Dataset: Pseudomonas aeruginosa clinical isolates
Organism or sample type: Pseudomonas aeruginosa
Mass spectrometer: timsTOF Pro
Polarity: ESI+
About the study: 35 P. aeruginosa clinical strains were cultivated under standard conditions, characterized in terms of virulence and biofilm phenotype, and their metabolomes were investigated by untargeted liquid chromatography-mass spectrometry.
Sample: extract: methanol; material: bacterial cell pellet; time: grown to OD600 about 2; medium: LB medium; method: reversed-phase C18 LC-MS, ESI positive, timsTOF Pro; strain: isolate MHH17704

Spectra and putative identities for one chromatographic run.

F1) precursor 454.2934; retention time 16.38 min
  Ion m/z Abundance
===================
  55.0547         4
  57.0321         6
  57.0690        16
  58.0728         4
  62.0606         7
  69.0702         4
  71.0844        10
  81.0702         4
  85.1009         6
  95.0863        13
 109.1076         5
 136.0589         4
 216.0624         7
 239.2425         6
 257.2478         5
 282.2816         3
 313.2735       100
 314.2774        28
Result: Main product ions: 313.2735 C19H37O3+, 95.0863 C7H11+, 57.0690 C4H9+. Level 3: LPE 16:0 | C21H44NO7P | [M+H]+.

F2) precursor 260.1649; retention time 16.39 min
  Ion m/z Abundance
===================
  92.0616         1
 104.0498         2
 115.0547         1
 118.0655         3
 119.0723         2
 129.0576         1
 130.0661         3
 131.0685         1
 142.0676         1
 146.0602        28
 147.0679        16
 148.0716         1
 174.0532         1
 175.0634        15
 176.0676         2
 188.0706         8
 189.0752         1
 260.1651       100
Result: Main product ions: 188.0706 C11H10NO2+, 146.0602 C9H8NO+, 130.0661 C9H8N+, 118.0655 C8H8N+, 104.0498 C7H6N+. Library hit: 2-heptyl-3-hydroxy-4(1H)-Quinolone; C16H21NO2; [M+H]+; CCCCCCCc1[nH]c2ccccc2c(=O)c1O.

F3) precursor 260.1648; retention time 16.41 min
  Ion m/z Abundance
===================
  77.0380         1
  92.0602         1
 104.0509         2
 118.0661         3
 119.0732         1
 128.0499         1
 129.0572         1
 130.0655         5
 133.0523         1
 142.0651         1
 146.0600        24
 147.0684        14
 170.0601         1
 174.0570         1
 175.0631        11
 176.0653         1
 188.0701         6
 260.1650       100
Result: Fragment formulas: 188.0701 C11H10NO2+, 146.0600 C9H8NO+, 130.0655 C9H8N+, 118.0661 C8H8N+. 2-heptyl-3-hydroxy-4(1H)-Quinolone, C16H21NO2, [M+H]+, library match (level 2). SMILES CCCCCCCc1[nH]c2ccccc2c(=O)c1O

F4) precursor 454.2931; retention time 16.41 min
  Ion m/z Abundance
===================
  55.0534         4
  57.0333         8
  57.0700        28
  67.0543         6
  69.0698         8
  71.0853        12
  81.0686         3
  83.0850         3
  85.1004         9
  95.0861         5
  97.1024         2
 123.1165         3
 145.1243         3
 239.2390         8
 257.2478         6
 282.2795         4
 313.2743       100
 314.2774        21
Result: Assigned ions: 313.2743 C19H37O3+, 57.0700 C4H9+. Level 3: LPE 16:0 | C21H44NO7P | [M+H]+.

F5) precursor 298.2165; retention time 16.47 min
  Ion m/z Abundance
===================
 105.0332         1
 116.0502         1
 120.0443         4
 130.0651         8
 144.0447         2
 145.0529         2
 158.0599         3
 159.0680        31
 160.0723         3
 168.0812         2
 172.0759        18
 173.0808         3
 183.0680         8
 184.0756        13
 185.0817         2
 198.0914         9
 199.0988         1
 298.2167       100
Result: Peaks explained: 198.0914 C13H12NO+, 184.0756 C12H10NO+, 172.0759 C11H10NO+, 158.0599 C10H8NO+, 130.0651 C9H8N+, 120.0443 C7H6NO+. C20H28NO+ fits the precursor and fragments; [M+H]+ of C20H27NO. Structure not assigned.

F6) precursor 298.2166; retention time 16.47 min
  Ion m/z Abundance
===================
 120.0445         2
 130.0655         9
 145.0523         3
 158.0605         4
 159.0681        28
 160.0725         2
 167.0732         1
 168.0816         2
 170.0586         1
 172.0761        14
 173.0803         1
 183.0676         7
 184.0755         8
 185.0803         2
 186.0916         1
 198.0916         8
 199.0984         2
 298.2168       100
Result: Peaks explained: 198.0916 C13H12NO+, 184.0755 C12H10NO+, 172.0761 C11H10NO+, 158.0605 C10H8NO+, 130.0655 C9H8N+, 120.0445 C7H6NO+. Ion C20H28NO+, likely [M+H]+ of C20H27NO; structure open. Likely class: Quinolines and derivatives. Estimated probability 0.98.
Structure candidates for C20H27NO [M+H]+, most likely first: 0.30 CCCCCCCCC=CCc1cc(=O)c2ccccc2[nH]1; 0.03 1-ethyl-2-[(E)-non-1-enyl]quinolin-4-one, CCCCCCCC=Cc1cc(=O)c2ccccc2n1CC; 0.67 not listed

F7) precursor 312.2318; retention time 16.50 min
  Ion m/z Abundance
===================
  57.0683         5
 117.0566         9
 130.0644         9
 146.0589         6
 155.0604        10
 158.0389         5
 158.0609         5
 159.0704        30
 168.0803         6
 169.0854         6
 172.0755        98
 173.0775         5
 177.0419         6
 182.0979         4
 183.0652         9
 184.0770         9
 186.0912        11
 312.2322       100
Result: Fragment formulas: 186.0912 C12H12NO+, 172.0755 C11H10NO+, 168.0803 C12H10N+, 130.0644 C9H8N+. Ion C21H30NO+, likely [M+H]+ of C21H29NO; structure open. Likely class: Quinolines and derivatives. Estimated probability 0.94.

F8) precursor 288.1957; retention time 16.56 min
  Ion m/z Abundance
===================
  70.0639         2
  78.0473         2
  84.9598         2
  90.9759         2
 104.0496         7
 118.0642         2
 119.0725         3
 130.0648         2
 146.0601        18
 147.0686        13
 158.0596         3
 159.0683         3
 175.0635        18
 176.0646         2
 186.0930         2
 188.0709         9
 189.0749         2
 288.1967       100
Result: Fragments: 188.0709 C11H10NO2+, 146.0601 C9H8NO+. Composition C18H26NO2+; not identified further. Estimated probability 1.00.

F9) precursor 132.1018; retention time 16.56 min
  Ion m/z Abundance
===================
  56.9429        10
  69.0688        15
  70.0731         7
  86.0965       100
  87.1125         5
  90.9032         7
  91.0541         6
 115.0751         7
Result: Peaks explained: 115.0751 C6H11O2+, 86.0965 C5H12N+. Ion C6H14NO2+, likely [M+H]+ of C6H13NO2; structure open. Likely class: Carboxylic acids and derivatives. Estimated probability 0.98.
Structure candidates for C6H13NO2 [M+H]+, most likely first: 0.34 Leucine, CC(C)CC(N)C(=O)O; 0.04 Norleucine, CCCCC(N)C(=O)O; 0.03 Isoleucine, CCC(C)C(N)C(=O)O; 0.59 not listed

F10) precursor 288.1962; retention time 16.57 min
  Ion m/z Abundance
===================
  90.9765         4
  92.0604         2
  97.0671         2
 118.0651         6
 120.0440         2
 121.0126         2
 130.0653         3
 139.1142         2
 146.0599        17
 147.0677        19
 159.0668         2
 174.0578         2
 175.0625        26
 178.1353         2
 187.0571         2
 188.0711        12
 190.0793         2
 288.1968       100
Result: Fragments: 188.0711 C11H10NO2+, 146.0599 C9H8NO+, 130.0653 C9H8N+, 120.0440 C7H6NO+, 118.0651 C8H8N+. Composition C18H26NO2+; not identified further. Likely class: Quinolines and derivatives. Estimated probability 1.00.

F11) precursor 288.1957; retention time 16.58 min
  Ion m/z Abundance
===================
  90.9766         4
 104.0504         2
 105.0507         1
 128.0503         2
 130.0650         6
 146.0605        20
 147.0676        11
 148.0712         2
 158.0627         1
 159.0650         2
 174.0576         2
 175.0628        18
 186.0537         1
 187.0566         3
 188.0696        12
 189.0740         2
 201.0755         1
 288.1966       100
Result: Assigned ions: 146.0605 C9H8NO+, 130.0650 C9H8N+. Composition C18H26NO2+; not identified further. Likely class: Quinolines and derivatives. Estimated probability 1.00.

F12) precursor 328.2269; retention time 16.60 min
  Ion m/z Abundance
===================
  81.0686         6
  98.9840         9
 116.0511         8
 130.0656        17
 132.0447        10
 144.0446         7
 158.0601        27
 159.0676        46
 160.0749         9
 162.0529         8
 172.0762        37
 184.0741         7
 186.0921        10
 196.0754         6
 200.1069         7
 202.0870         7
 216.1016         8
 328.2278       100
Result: Fragments: 186.0921 C12H12NO+, 172.0762 C11H10NO+, 160.0749 C10H10NO+, 158.0601 C10H8NO+, 132.0447 C8H6NO+, 130.0656 C9H8N+. Ion C21H30NO2+, likely [M+H]+ of C21H29NO2; structure open. Likely class: Quinolines and derivatives. Estimated probability 0.80.
Structure candidates for C21H29NO2 [M+H]+, most likely first: 0.06 CCCCCCCCCCC=Cc1cc(=O)c2ccccc2n1O (in silico); 0.05 1-hydroxy-3-methyl-2-[(E)-undec-2-enyl]quinolin-4-one, CCCCCCCCC=CCc1c(C)c(=O)c2ccccc2n1O; 0.89 not listed
